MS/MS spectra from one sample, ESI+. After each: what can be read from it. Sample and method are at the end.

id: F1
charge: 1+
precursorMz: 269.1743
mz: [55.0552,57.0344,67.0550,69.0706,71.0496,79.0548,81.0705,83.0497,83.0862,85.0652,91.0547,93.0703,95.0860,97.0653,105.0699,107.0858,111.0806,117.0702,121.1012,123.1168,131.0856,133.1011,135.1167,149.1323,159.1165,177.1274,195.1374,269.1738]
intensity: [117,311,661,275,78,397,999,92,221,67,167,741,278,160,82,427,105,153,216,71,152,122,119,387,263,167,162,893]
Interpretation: The ion is C15H25O4+. CE 27.5.
Assigned peaks: 55.0552 = C4H7+ | 57.0344 = C3H5O+ | 67.0550 = C5H7+ | 69.0706 = C5H9+ | 71.0496 = C4H7O+ | 79.0548 = C6H7+ | 81.0705 = C6H9+ | 83.0497 = C5H7O+ | 83.0862 = C6H11+ | 85.0652 = C5H9O+ | 91.0547 = C7H7+ | 93.0703 = C7H9+ | 95.0860 = C7H11+ | 97.0653 = C6H9O+ | 105.0699 = C8H9+ | 107.0858 = C8H11+ | 111.0806 = C7H11O+ | 117.0702 = C9H9+ | 121.1012 = C9H13+ | 123.1168 = C9H15+ | 131.0856 = C10H11+ | 133.1011 = C10H13+ | 135.1167 = C10H15+ | 149.1323 = C11H17+ | 159.1165 = C12H15+ | 177.1274 = C12H17O+ (loss of C3H8O3) | 195.1374 = C12H19O2+ (loss of C3H6O2) | 269.1738 = C15H25O4+ precursor

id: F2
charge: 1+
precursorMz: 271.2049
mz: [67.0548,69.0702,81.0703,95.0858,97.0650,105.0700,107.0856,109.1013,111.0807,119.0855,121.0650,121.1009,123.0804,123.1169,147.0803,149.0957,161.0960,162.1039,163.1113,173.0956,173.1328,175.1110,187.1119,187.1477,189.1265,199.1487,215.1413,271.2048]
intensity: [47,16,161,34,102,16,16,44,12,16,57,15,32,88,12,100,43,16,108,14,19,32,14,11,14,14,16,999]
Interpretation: The ion is C19H27O+. CE 27.5.
Assigned peaks: 67.0548 = C5H7+ | 69.0702 = C5H9+ | 81.0703 = C6H9+ | 95.0858 = C7H11+ | 97.0650 = C6H9O+ | 105.0700 = C8H9+ | 107.0856 = C8H11+ | 109.1013 = C8H13+ | 111.0807 = C7H11O+ | 119.0855 = C9H11+ | 121.0650 = C8H9O+ | 121.1009 = C9H13+ | 123.0804 = C8H11O+ | 123.1169 = C9H15+ | 147.0803 = C10H11O+ | 149.0957 = C10H13O+ | 161.0960 = C11H13O+ | 163.1113 = C11H15O+ | 173.0956 = C12H13O+ (loss of C7H14) | 173.1328 = C13H17+ (loss of C6H10O) | 175.1110 = C12H15O+ (loss of C7H12) | 187.1119 = C13H15O+ (loss of C6H12) | 187.1477 = C14H19+ (loss of C5H8O) | 199.1487 = C15H19+ (loss of C4H8O) | 271.2048 = C19H27O+ precursor

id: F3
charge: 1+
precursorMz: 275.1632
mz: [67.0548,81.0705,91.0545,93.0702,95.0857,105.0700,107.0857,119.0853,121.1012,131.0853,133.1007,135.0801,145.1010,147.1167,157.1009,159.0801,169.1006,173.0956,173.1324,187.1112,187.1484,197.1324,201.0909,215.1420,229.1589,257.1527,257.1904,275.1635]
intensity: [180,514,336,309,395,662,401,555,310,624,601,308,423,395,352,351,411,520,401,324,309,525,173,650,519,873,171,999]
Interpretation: The ion is C17H23O3+. CE 27.5.
Assigned peaks: 67.0548 = C5H7+ | 81.0705 = C6H9+ | 91.0545 = C7H7+ | 93.0702 = C7H9+ | 95.0857 = C7H11+ | 105.0700 = C8H9+ | 107.0857 = C8H11+ | 119.0853 = C9H11+ | 121.1012 = C9H13+ | 131.0853 = C10H11+ | 133.1007 = C10H13+ | 135.0801 = C9H11O+ | 145.1010 = C11H13+ | 147.1167 = C11H15+ | 157.1009 = C12H13+ | 159.0801 = C11H11O+ | 169.1006 = C13H13+ | 173.0956 = C12H13O+ | 173.1324 = C13H17+ | 187.1112 = C13H15O+ (loss of C4H8O2) | 187.1484 = C14H19+ (loss of C3H4O3) | 197.1324 = C15H17+ (loss of C2H6O3) | 201.0909 = C13H13O2+ (loss of C4H10O) | 229.1589 = C16H21O+ (loss of CH2O2) | 257.1527 = C17H21O2+ (loss of H2O) | 275.1635 = C17H23O3+ precursor

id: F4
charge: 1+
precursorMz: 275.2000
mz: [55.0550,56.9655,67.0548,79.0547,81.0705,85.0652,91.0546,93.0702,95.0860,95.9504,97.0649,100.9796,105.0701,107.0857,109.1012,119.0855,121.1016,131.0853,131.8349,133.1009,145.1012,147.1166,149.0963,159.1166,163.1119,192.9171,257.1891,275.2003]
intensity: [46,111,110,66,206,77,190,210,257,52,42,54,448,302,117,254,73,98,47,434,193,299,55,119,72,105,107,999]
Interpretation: The ion is C18H27O2+. Likely class: Fatty Acyls. CE 27.5.
Assigned peaks: 55.0550 = C4H7+ | 67.0548 = C5H7+ | 79.0547 = C6H7+ | 81.0705 = C6H9+ | 85.0652 = C5H9O+ | 91.0546 = C7H7+ | 93.0702 = C7H9+ | 95.0860 = C7H11+ | 97.0649 = C6H9O+ | 105.0701 = C8H9+ | 107.0857 = C8H11+ | 109.1012 = C8H13+ | 119.0855 = C9H11+ | 121.1016 = C9H13+ | 131.0853 = C10H11+ | 133.1009 = C10H13+ | 145.1012 = C11H13+ | 147.1166 = C11H15+ | 149.0963 = C10H13O+ | 159.1166 = C12H15+ | 163.1119 = C11H15O+ | 257.1891 = C18H25O+ (loss of H2O) | 275.2003 = C18H27O2+ precursor

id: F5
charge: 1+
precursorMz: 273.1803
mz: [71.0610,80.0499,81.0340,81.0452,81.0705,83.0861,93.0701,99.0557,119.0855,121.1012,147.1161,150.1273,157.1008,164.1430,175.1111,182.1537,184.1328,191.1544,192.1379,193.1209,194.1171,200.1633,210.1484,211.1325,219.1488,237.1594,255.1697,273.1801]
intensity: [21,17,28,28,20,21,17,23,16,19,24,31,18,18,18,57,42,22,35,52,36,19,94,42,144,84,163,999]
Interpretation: Ion C13H25N2O4+, likely [M+H]+ of C13H24N2O4; structure open. CE 27.5.
Assigned peaks: 71.0610 = C3H7N2+ | 80.0499 = C5H6N+ | 81.0340 = C5H5O+ | 81.0452 = C4H5N2+ | 81.0705 = C6H9+ | 83.0861 = C6H11+ | 93.0701 = C7H9+ | 99.0557 = C4H7N2O+ | 119.0855 = C9H11+ | 121.1012 = C9H13+ | 147.1161 = C11H15+ | 150.1273 = C10H16N+ | 157.1008 = C12H13+ | 164.1430 = C11H18N+ | 175.1111 = C12H15O+ (loss of CH10N2O3) | 182.1537 = C11H20NO+ (loss of C2H5NO3) | 184.1328 = C10H18NO2+ (loss of C3H7NO2) | 191.1544 = C12H19N2+ (loss of CH6O4) | 192.1379 = C12H18NO+ (loss of CH7NO3) | 194.1171 = C11H16NO2+ (loss of C2H9NO2) | 210.1484 = C12H20NO2+ (loss of CH5NO2) | 211.1325 = C12H19O3+ (loss of CH6N2O) | 219.1488 = C13H19N2O+ (loss of 3 H2O) | 237.1594 = C13H21N2O2+ (loss of 2 H2O) | 255.1697 = C13H23N2O3+ (loss of H2O) | 273.1801 = C13H25N2O4+ precursor

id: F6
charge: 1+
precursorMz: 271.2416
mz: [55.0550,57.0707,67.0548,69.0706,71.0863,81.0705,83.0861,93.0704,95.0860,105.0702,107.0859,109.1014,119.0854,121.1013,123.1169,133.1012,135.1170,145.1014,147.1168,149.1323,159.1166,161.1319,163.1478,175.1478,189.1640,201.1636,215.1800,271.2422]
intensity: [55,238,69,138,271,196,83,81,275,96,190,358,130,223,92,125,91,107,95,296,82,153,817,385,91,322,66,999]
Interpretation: The ion is C20H31+. CE 27.5.
Assigned peaks: 55.0550 = C4H7+ | 57.0707 = C4H9+ | 67.0548 = C5H7+ | 69.0706 = C5H9+ | 71.0863 = C5H11+ | 81.0705 = C6H9+ | 83.0861 = C6H11+ | 93.0704 = C7H9+ | 95.0860 = C7H11+ | 105.0702 = C8H9+ | 107.0859 = C8H11+ | 109.1014 = C8H13+ | 119.0854 = C9H11+ | 121.1013 = C9H13+ | 123.1169 = C9H15+ | 133.1012 = C10H13+ | 135.1170 = C10H15+ | 145.1014 = C11H13+ | 147.1168 = C11H15+ | 149.1323 = C11H17+ | 159.1166 = C12H15+ | 161.1319 = C12H17+ | 163.1478 = C12H19+ | 175.1478 = C13H19+ (loss of C7H12) | 189.1640 = C14H21+ (loss of C6H10) | 201.1636 = C15H21+ (loss of C5H10) | 215.1800 = C16H23+ (loss of C4H8) | 271.2422 = C20H31+ precursor

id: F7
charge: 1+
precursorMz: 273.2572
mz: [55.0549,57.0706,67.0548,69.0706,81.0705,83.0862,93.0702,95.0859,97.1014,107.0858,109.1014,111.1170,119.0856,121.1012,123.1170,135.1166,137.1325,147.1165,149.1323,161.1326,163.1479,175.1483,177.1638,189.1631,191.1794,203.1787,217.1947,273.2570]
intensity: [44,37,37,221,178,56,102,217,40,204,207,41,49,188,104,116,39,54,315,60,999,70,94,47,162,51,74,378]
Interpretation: The ion is C20H33+. CE 27.5.
Assigned peaks: 55.0549 = C4H7+ | 69.0706 = C5H9+ | 81.0705 = C6H9+ | 83.0862 = C6H11+ | 93.0702 = C7H9+ | 95.0859 = C7H11+ | 97.1014 = C7H13+ | 107.0858 = C8H11+ | 109.1014 = C8H13+ | 111.1170 = C8H15+ | 119.0856 = C9H11+ | 121.1012 = C9H13+ | 123.1170 = C9H15+ | 135.1166 = C10H15+ | 147.1165 = C11H15+ | 149.1323 = C11H17+ | 161.1326 = C12H17+ | 163.1479 = C12H19+ | 175.1483 = C13H19+ (loss of C7H14) | 177.1638 = C13H21+ (loss of C7H12) | 189.1631 = C14H21+ (loss of C6H12) | 191.1794 = C14H23+ (loss of C6H10) | 203.1787 = C15H23+ (loss of C5H10) | 217.1947 = C16H25+ (loss of C4H8) | 273.2570 = C20H33+ precursor

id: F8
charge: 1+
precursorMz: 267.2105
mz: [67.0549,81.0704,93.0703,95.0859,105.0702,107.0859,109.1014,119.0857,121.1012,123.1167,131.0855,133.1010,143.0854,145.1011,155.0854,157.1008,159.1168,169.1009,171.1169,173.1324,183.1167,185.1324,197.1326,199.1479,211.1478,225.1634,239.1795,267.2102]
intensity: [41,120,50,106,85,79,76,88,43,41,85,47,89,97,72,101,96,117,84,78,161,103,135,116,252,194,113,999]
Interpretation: The ion is C20H27+. CE 27.5.
Assigned peaks: 67.0549 = C5H7+ | 81.0704 = C6H9+ | 93.0703 = C7H9+ | 95.0859 = C7H11+ | 105.0702 = C8H9+ | 107.0859 = C8H11+ | 109.1014 = C8H13+ | 119.0857 = C9H11+ | 121.1012 = C9H13+ | 123.1167 = C9H15+ | 131.0855 = C10H11+ | 133.1010 = C10H13+ | 143.0854 = C11H11+ | 145.1011 = C11H13+ | 155.0854 = C12H11+ | 157.1008 = C12H13+ | 159.1168 = C12H15+ | 169.1009 = C13H13+ (loss of C7H14) | 171.1169 = C13H15+ (loss of C7H12) | 173.1324 = C13H17+ (loss of C7H10) | 183.1167 = C14H15+ (loss of C6H12) | 185.1324 = C14H17+ (loss of C6H10) | 197.1326 = C15H17+ (loss of C5H10) | 199.1479 = C15H19+ (loss of C5H8) | 211.1478 = C16H19+ (loss of C4H8) | 225.1634 = C17H21+ (loss of C3H6) | 239.1795 = C18H23+ (loss of C2H4) | 267.2102 = C20H27+ precursor

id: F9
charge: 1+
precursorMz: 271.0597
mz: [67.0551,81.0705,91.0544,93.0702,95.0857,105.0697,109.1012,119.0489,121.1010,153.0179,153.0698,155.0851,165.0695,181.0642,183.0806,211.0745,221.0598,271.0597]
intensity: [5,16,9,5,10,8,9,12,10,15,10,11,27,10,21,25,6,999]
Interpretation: The ion is C15H11O5+. Likely class: Flavonoids. CE 27.5.
Assigned peaks: 91.0544 = C7H7+ | 119.0489 = C8H7O+ | 153.0179 = C7H5O4+ | 153.0698 = C12H9+ | 155.0851 = C12H11+ | 165.0695 = C13H9+ | 181.0642 = C13H9O+ (loss of C2H2O4) | 183.0806 = C13H11O+ (loss of C2O4) | 271.0597 = C15H11O5+ precursor

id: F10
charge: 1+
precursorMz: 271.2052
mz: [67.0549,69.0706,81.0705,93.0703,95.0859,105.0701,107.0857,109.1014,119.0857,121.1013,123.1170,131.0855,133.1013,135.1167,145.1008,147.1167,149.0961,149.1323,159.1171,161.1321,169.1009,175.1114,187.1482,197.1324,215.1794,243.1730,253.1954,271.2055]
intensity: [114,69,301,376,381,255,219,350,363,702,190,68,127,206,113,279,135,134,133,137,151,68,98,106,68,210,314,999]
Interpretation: The ion is C19H27O+. CE 27.5.
Assigned peaks: 67.0549 = C5H7+ | 69.0706 = C5H9+ | 81.0705 = C6H9+ | 93.0703 = C7H9+ | 95.0859 = C7H11+ | 105.0701 = C8H9+ | 107.0857 = C8H11+ | 109.1014 = C8H13+ | 119.0857 = C9H11+ | 121.1013 = C9H13+ | 123.1170 = C9H15+ | 131.0855 = C10H11+ | 133.1013 = C10H13+ | 135.1167 = C10H15+ | 145.1008 = C11H13+ | 147.1167 = C11H15+ | 149.0961 = C10H13O+ | 149.1323 = C11H17+ | 159.1171 = C12H15+ | 161.1321 = C12H17+ | 169.1009 = C13H13+ | 175.1114 = C12H15O+ (loss of C7H12) | 187.1482 = C14H19+ (loss of C5H8O) | 197.1324 = C15H17+ (loss of C4H10O) | 215.1794 = C16H23+ (loss of C3H4O) | 253.1954 = C19H25+ (loss of H2O) | 271.2055 = C19H27O+ precursor

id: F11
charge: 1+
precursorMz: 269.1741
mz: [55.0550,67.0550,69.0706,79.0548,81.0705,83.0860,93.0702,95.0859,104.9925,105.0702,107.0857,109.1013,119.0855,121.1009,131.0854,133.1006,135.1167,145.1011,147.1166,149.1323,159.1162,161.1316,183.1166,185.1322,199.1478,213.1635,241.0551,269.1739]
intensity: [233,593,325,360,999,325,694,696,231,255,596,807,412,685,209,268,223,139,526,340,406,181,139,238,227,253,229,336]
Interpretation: The ion is C15H25O4+. CE 27.5.
Assigned peaks: 55.0550 = C4H7+ | 67.0550 = C5H7+ | 69.0706 = C5H9+ | 79.0548 = C6H7+ | 81.0705 = C6H9+ | 83.0860 = C6H11+ | 93.0702 = C7H9+ | 95.0859 = C7H11+ | 105.0702 = C8H9+ | 107.0857 = C8H11+ | 109.1013 = C8H13+ | 119.0855 = C9H11+ | 121.1009 = C9H13+ | 131.0854 = C10H11+ | 133.1006 = C10H13+ | 135.1167 = C10H15+ | 145.1011 = C11H13+ | 147.1166 = C11H15+ | 149.1323 = C11H17+ | 159.1162 = C12H15+ | 161.1316 = C12H17+ | 183.1166 = C14H15+ (loss of CH10O4) | 185.1322 = C14H17+ (loss of CH8O4) | 269.1739 = C15H25O4+ precursor

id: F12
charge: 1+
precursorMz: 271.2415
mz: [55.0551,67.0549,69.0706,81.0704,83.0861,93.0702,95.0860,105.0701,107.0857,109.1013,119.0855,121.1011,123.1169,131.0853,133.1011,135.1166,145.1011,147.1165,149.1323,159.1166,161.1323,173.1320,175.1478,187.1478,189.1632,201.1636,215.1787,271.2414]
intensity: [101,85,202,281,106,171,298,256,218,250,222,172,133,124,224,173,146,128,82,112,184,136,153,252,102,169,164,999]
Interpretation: The ion is C20H31+. CE 27.5.
Assigned peaks: 55.0551 = C4H7+ | 67.0549 = C5H7+ | 69.0706 = C5H9+ | 81.0704 = C6H9+ | 83.0861 = C6H11+ | 93.0702 = C7H9+ | 95.0860 = C7H11+ | 105.0701 = C8H9+ | 107.0857 = C8H11+ | 109.1013 = C8H13+ | 119.0855 = C9H11+ | 121.1011 = C9H13+ | 123.1169 = C9H15+ | 131.0853 = C10H11+ | 133.1011 = C10H13+ | 135.1166 = C10H15+ | 145.1011 = C11H13+ | 147.1165 = C11H15+ | 149.1323 = C11H17+ | 159.1166 = C12H15+ | 161.1323 = C12H17+ | 173.1320 = C13H17+ (loss of C7H14) | 175.1478 = C13H19+ (loss of C7H12) | 187.1478 = C14H19+ (loss of C6H12) | 189.1632 = C14H21+ (loss of C6H10) | 201.1636 = C15H21+ (loss of C5H10) | 215.1787 = C16H23+ (loss of C4H8) | 271.2414 = C20H31+ precursor

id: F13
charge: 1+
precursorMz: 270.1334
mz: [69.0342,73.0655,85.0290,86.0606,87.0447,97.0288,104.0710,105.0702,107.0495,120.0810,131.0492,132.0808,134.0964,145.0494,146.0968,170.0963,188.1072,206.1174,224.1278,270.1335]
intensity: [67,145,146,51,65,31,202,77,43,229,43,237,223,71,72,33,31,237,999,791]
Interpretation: Ion C13H20NO5+, likely [M+H]+ of C13H19NO5; structure open. Likely class: Carboxylic acids and derivatives. CE 27.5.
Chance of each structure for C13H19NO5 [M+H]+: O=C(O)C(Cc1ccccc1)NCC(O)C(O)CO, p=0.20 | not listed, p=0.80
Assigned peaks: 69.0342 = C4H5O+ | 73.0655 = C4H9O+ | 85.0290 = C4H5O2+ | 86.0606 = C4H8NO+ | 87.0447 = C4H7O2+ | 104.0710 = C4H10NO2+ | 105.0702 = C8H9+ | 107.0495 = C7H7O+ | 120.0810 = C8H10N+ | 131.0492 = C9H7O+ | 132.0808 = C9H10N+ | 134.0964 = C9H12N+ | 145.0494 = C6H9O4+ | 146.0968 = C10H12N+ | 206.1174 = C12H16NO2+ (loss of CH2O2 + H2O) | 224.1278 = C12H18NO3+ (loss of CH2O2) | 270.1335 = C13H20NO5+ precursor

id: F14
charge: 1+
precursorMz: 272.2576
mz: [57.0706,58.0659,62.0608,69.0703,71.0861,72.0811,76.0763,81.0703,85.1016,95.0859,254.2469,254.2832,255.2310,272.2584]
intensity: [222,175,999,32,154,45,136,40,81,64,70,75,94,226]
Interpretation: Lipid: NAE 14:0 (C16H33NO2, [M+H]+). CE 27.5.
Assigned peaks: 57.0706 = C4H9+ | 58.0659 = C3H8N+ | 62.0608 = C2H8NO+ | 71.0861 = C5H11+ | 72.0811 = C4H10N+ | 76.0763 = C3H10NO+ | 85.1016 = C6H13+ | 95.0859 = C7H11+ | 254.2469 = C16H32NO+ (loss of H2O) | 255.2310 = C16H31O2+ (loss of NH3) | 272.2584 = C16H34NO2+ precursor

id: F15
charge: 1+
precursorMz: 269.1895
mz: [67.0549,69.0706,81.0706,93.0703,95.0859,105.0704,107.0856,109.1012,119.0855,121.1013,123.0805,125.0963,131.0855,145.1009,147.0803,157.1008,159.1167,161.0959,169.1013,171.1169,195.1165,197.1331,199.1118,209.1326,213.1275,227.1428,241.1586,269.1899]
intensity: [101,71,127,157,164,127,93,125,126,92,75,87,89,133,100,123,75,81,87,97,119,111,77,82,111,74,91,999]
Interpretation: The ion is C19H25O+. CE 27.5.
Assigned peaks: 67.0549 = C5H7+ | 69.0706 = C5H9+ | 81.0706 = C6H9+ | 93.0703 = C7H9+ | 95.0859 = C7H11+ | 105.0704 = C8H9+ | 107.0856 = C8H11+ | 109.1012 = C8H13+ | 119.0855 = C9H11+ | 121.1013 = C9H13+ | 123.0805 = C8H11O+ | 125.0963 = C8H13O+ | 131.0855 = C10H11+ | 145.1009 = C11H13+ | 147.0803 = C10H11O+ | 157.1008 = C12H13+ | 159.1167 = C12H15+ | 161.0959 = C11H13O+ | 169.1013 = C13H13+ | 171.1169 = C13H15+ (loss of C6H10O) | 195.1165 = C15H15+ (loss of C4H10O) | 197.1331 = C15H17+ (loss of C4H8O) | 199.1118 = C14H15O+ (loss of C5H10) | 209.1326 = C16H17+ (loss of C3H8O) | 213.1275 = C15H17O+ (loss of C4H8) | 227.1428 = C16H19O+ (loss of C3H6) | 241.1586 = C17H21O+ (loss of C2H4) | 269.1899 = C19H25O+ precursor

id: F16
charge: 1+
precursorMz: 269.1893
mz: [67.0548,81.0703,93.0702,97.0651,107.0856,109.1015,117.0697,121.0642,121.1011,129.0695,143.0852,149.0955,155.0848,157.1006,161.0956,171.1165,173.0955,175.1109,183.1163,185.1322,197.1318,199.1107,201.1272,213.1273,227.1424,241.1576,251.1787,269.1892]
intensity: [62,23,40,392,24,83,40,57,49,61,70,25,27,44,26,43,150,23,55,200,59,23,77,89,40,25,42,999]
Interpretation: The ion is C19H25O+. CE 27.5.
Chance of each structure: 6-Dehydrotestosterone, CC12CCC(=O)C=C1C=CC1C2CCC2(C)C(O)CCC12 as [M+H-H2O]+, p=0.12 | CC12CCCC1=C1C=CC3=CC(=O)CCC3(C)C1CC2 as [M+H]+, p=0.12 | not listed, p=0.76
Assigned peaks: 67.0548 = C5H7+ | 81.0703 = C6H9+ | 93.0702 = C7H9+ | 97.0651 = C6H9O+ | 107.0856 = C8H11+ | 109.1015 = C8H13+ | 117.0697 = C9H9+ | 121.0642 = C8H9O+ | 121.1011 = C9H13+ | 129.0695 = C10H9+ | 143.0852 = C11H11+ | 149.0955 = C10H13O+ | 155.0848 = C12H11+ | 157.1006 = C12H13+ | 161.0956 = C11H13O+ | 171.1165 = C13H15+ (loss of C6H10O) | 173.0955 = C12H13O+ (loss of C7H12) | 183.1163 = C14H15+ (loss of C5H10O) | 185.1322 = C14H17+ (loss of C5H8O) | 197.1318 = C15H17+ (loss of C4H8O) | 201.1272 = C14H17O+ (loss of C5H8) | 213.1273 = C15H17O+ (loss of C4H8) | 227.1424 = C16H19O+ (loss of C3H6) | 251.1787 = C19H23+ (loss of H2O) | 269.1892 = C19H25O+ precursor

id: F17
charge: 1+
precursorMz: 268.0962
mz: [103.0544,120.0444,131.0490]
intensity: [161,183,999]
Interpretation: Ion C16H14NO3+, likely [M+H]+ of C16H13NO3; structure open. Likely class: Cinnamic acids and derivatives. CE 27.5.
Chance of each structure for C16H13NO3 [M+H]+: 2-[[(E)-3-phenylprop-2-enoyl]amino]benzoic acid, O=C(C=Cc1ccccc1)Nc1ccccc1C(=O)O, p=0.37 | not listed, p=0.63
Assigned peaks: 103.0544 = C8H7+ | 120.0444 = C7H6NO+ | 131.0490 = C9H7O+

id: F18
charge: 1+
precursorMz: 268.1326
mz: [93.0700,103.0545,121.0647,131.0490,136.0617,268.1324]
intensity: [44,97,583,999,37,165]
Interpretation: The ion is C17H18NO2+. Likely class: Cinnamic acids and derivatives. CE 27.5.
Assigned peaks: 93.0700 = C7H9+ | 103.0545 = C8H7+ | 121.0647 = C8H9O+ | 131.0490 = C9H7O+ | 268.1324 = C17H18NO2+ precursor

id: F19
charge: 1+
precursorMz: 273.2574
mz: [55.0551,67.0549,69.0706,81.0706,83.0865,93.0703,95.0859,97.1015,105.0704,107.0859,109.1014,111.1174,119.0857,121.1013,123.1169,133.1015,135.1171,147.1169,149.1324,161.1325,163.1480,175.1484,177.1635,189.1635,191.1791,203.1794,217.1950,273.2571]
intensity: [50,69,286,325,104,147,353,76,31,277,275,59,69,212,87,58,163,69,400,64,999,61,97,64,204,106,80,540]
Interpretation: The ion is C20H33+. CE 27.5.
Assigned peaks: 55.0551 = C4H7+ | 67.0549 = C5H7+ | 69.0706 = C5H9+ | 81.0706 = C6H9+ | 83.0865 = C6H11+ | 93.0703 = C7H9+ | 95.0859 = C7H11+ | 97.1015 = C7H13+ | 107.0859 = C8H11+ | 109.1014 = C8H13+ | 111.1174 = C8H15+ | 119.0857 = C9H11+ | 121.1013 = C9H13+ | 123.1169 = C9H15+ | 133.1015 = C10H13+ | 135.1171 = C10H15+ | 147.1169 = C11H15+ | 149.1324 = C11H17+ | 161.1325 = C12H17+ | 163.1480 = C12H19+ | 175.1484 = C13H19+ (loss of C7H14) | 177.1635 = C13H21+ (loss of C7H12) | 189.1635 = C14H21+ (loss of C6H12) | 191.1791 = C14H23+ (loss of C6H10) | 203.1794 = C15H23+ (loss of C5H10) | 217.1950 = C16H25+ (loss of C4H8) | 273.2571 = C20H33+ precursor

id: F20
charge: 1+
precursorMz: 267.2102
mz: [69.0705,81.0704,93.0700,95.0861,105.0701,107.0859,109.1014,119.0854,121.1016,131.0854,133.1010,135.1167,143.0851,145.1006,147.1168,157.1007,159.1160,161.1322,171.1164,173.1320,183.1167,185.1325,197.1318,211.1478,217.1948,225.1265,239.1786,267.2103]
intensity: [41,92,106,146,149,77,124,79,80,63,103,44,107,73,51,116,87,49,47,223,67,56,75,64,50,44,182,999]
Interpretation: The ion is C20H27+. CE 27.5.
Assigned peaks: 69.0705 = C5H9+ | 81.0704 = C6H9+ | 93.0700 = C7H9+ | 95.0861 = C7H11+ | 105.0701 = C8H9+ | 107.0859 = C8H11+ | 109.1014 = C8H13+ | 119.0854 = C9H11+ | 121.1016 = C9H13+ | 131.0854 = C10H11+ | 133.1010 = C10H13+ | 135.1167 = C10H15+ | 143.0851 = C11H11+ | 145.1006 = C11H13+ | 147.1168 = C11H15+ | 157.1007 = C12H13+ | 159.1160 = C12H15+ | 161.1322 = C12H17+ | 171.1164 = C13H15+ (loss of C7H12) | 173.1320 = C13H17+ (loss of C7H10) | 183.1167 = C14H15+ (loss of C6H12) | 185.1325 = C14H17+ (loss of C6H10) | 197.1318 = C15H17+ (loss of C5H10) | 211.1478 = C16H19+ (loss of C4H8) | 217.1948 = C16H25+ (loss of C4H2) | 239.1786 = C18H23+ (loss of C2H4) | 267.2103 = C20H27+ precursor

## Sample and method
Source given for the study: Oryza sativa
Instrument: Q Exactive
Study: Reference metabolome of Oryza sativa, several tissues, redundant spectra removed
